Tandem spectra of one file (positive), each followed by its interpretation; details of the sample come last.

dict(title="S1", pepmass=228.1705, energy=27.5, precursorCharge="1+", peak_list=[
    (69.071,4,"C5H9+"),
    (84.056,35,"C3H6N3+"),
    (96.056,16,"C4H6N3+"),
    (98.072,8,"C4H8N3+"),
    (110.072,7,"C5H8N3+"),
    (124.087,10,"C6H10N3+"),
    (180.150,7,"C10H18N3+ (loss of CH4O2)"),
    (192.150,9,"C11H18N3+ (loss of 2 H2O)"),
    (210.160,16,"C11H20N3O+ (loss of H2O)"),
    (228.171,100,"precursor")
])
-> Ion C11H22N3O2+, likely [M+H]+ of C11H21N3O2; structure open. (p = 0.95).

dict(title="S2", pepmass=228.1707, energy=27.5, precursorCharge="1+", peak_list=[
    (69.071,5,"C5H9+"),
    (84.056,39,"C3H6N3+"),
    (96.056,19,"C4H6N3+"),
    (98.072,8,"C4H8N3+"),
    (110.072,8,"C5H8N3+"),
    (124.087,12,"C6H10N3+"),
    (180.149,8,"C10H18N3+ (loss of CH4O2)"),
    (192.149,9,"C11H18N3+ (loss of 2 H2O)"),
    (210.160,16,"C11H20N3O+ (loss of H2O)"),
    (228.171,100,"precursor")
])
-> Ion C11H22N3O2+, likely [M+H]+ of C11H21N3O2; structure open. (p = 0.95).

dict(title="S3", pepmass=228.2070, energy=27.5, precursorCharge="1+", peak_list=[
    (86.097,32,"C5H12N+"),
    (100.076,100,"C5H10NO+"),
    (100.113,17,"C6H14N+"),
    (112.112,14,"C7H14N+"),
    (129.103,13,"C6H13N2O+ (loss of C6H13N)"),
    (143.118,73,"C7H15N2O+ (loss of C5H11N)"),
    (154.122,19,"C9H16NO+ (loss of C3H10N2)"),
    (169.170,9,"C10H21N2+ (loss of C2H5NO)"),
    (210.197,82,"C12H24N3+ (loss of H2O)"),
    (228.207,82,"precursor")
])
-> Ion C12H26N3O+, likely [M+H]+ of C12H25N3O; structure open. (p = 0.75).

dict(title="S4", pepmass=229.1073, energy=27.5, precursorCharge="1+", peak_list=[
    (149.060,4),
    (167.070,100,"C9H11O3+ (loss of C2H6O2)")
])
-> Ion C11H17O5+, likely [M+H]+ of C11H16O5; structure open. (p = 0.84).
Structure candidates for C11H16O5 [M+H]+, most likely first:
- 3-(4-hydroxy-3,5-dimethoxyphenyl)propane-1,2-diol, COc1cc(CC(O)CO)cc(OC)c1O, p=0.49
- not listed, p=0.51

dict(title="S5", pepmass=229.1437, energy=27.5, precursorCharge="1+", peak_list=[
    (57.035,17,"C3H5O+"),
    (67.055,81,"C5H7+"),
    (81.071,10,"C6H9+"),
    (83.086,9,"C6H11+"),
    (109.102,100,"C8H13+"),
    (173.117,25,"C9H17O3+ (loss of C3H4O)"),
    (184.112,21),
    (187.977,9),
    (205.988,16),
    (229.143,30,"precursor")
])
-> Ion C12H21O4+, likely [M+H]+ of C12H20O4; structure open. (p = 0.96).

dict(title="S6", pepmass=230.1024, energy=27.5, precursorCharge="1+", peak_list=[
    (69.071,73,"C5H9+"),
    (74.024,25,"C2H4NO2+"),
    (88.040,65,"C3H6NO2+"),
    (97.065,4),
    (116.035,28,"C4H6NO3+"),
    (134.045,100,"C4H8NO4+ (loss of C6H8O)"),
    (212.092,4,"C10H14NO4+ (loss of H2O)"),
    (230.101,6,"precursor")
])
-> Ion C10H16NO5+, likely [M+H]+ of C10H15NO5; structure open. Class: Carboxylic acids and derivatives. (p = 0.92).
Structure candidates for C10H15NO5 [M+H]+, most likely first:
- 2-(cyclopentanecarbonylamino)butanedioic acid, O=C(O)CC(NC(=O)C1CCCC1)C(=O)O, p=0.12
- CCCC=CC(=O)NC(CC(=O)O)C(=O)O (in silico), p=0.11
- not listed, p=0.77

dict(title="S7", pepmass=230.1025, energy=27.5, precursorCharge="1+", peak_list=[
    (69.071,100,"C5H9+"),
    (74.024,6,"C2H4NO2+"),
    (88.040,18,"C3H6NO2+"),
    (97.065,22,"C6H9O+"),
    (116.035,10,"C4H6NO3+"),
    (127.033,5),
    (134.045,47,"C4H8NO4+ (loss of C6H8O)"),
    (166.123,5),
    (184.133,5),
    (230.101,3,"precursor")
])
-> Ion C10H16NO5+, likely [M+H]+ of C10H15NO5; structure open. (p = 0.91).
Structure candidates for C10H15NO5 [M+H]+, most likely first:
- 2-(cyclopentanecarbonylamino)butanedioic acid, O=C(O)CC(NC(=O)C1CCCC1)C(=O)O, p=0.12
- CCCC=CC(=O)NC(CC(=O)O)C(=O)O (in silico), p=0.11
- not listed, p=0.77

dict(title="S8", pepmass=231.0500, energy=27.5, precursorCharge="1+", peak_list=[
    (53.040,12,"C4H5+"),
    (69.034,100,"C4H5O+"),
    (71.050,18,"C4H7O+"),
    (81.034,53,"C5H5O+"),
    (85.029,60,"C4H5O2+"),
    (87.008,40,"C3H3O3+"),
    (97.029,39,"C5H5O2+"),
    (99.045,35,"C5H7O2+"),
    (109.029,32,"C6H5O2+"),
    (127.039,42,"C6H7O3+")
])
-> Composition C9H11O7+; not identified further. (p = 0.99).
Structure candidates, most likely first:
- O=C(O)CC(=O)OCC1OC(O)C(O)C(O)C1O as [M+H-2H2O]+, p=0.44
- O=C1CC(=O)OC2C(O)C(O)OC(CO1)C2O as [M+H-H2O]+, p=0.05
- not listed, p=0.51

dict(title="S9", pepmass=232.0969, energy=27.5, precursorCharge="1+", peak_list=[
    (69.034,5,"C4H5O+"),
    (70.038,4),
    (70.066,33,"C4H8N+"),
    (97.029,3),
    (98.032,4),
    (135.044,10,"C8H7O2+ (loss of C5H7NO)"),
    (145.029,11,"C9H5O2+ (loss of C4H9NO)"),
    (163.039,100,"C9H7O3+ (loss of C4H7N)"),
    (232.097,18,"precursor")
])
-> Ion C13H14NO3+, likely [M+H]+ of C13H13NO3; structure open. Class: Cinnamic acids and derivatives. (p = 0.91).
Structure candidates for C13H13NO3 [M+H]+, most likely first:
- O=C(C=Cc1ccc(O)c(O)c1)N1C=CCC1 (in silico), p=0.16
- not listed, p=0.84

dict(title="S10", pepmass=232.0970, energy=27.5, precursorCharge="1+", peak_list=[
    (55.055,3,"C4H7+"),
    (123.086,2),
    (163.039,4,"C9H7O3+ (loss of C4H7N)"),
    (178.050,25,"C9H8NO3+ (loss of C4H6)"),
    (190.050,35,"C10H8NO3+ (loss of C3H6)"),
    (191.058,2),
    (203.071,2,"C12H11O3+ (loss of CH3N)"),
    (232.097,100,"precursor")
])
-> Formula only (level 4): C13H13NO3, [M+H]+.

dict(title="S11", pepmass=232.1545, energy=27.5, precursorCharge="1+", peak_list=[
    (60.082,8,"C3H10N+"),
    (85.029,100,"C4H5O2+"),
    (173.081,10,"C8H13O4+ (loss of C3H9N)"),
    (232.154,26,"precursor")
])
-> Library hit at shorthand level: CAR 4:0 | C11H22NO4 | [M]+. Branching and the place of the chain on the backbone are not determined. Belongs to acylcarnitine.

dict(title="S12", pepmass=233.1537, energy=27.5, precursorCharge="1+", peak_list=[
    (79.055,15,"C6H7+"),
    (81.071,100,"C6H9+"),
    (83.050,16,"C5H7O+"),
    (107.049,18,"C7H7O+"),
    (107.086,39,"C8H11+"),
    (133.101,15,"C10H13+"),
    (161.096,46,"C11H13O+ (loss of C4H8O)"),
    (173.133,15,"C13H17+ (loss of C2H4O2)"),
    (175.112,18,"C12H15O+ (loss of C3H6O)"),
    (233.154,77,"precursor")
])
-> Composition C15H21O2+; not identified further. (p = 1.00).

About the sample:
Organism listed for the study: Selaginella moellendorffii
Instrument: Q Exactive
Title: Reference metabolome of Selaginella moellendorffii, several tissues, redundant spectra removed
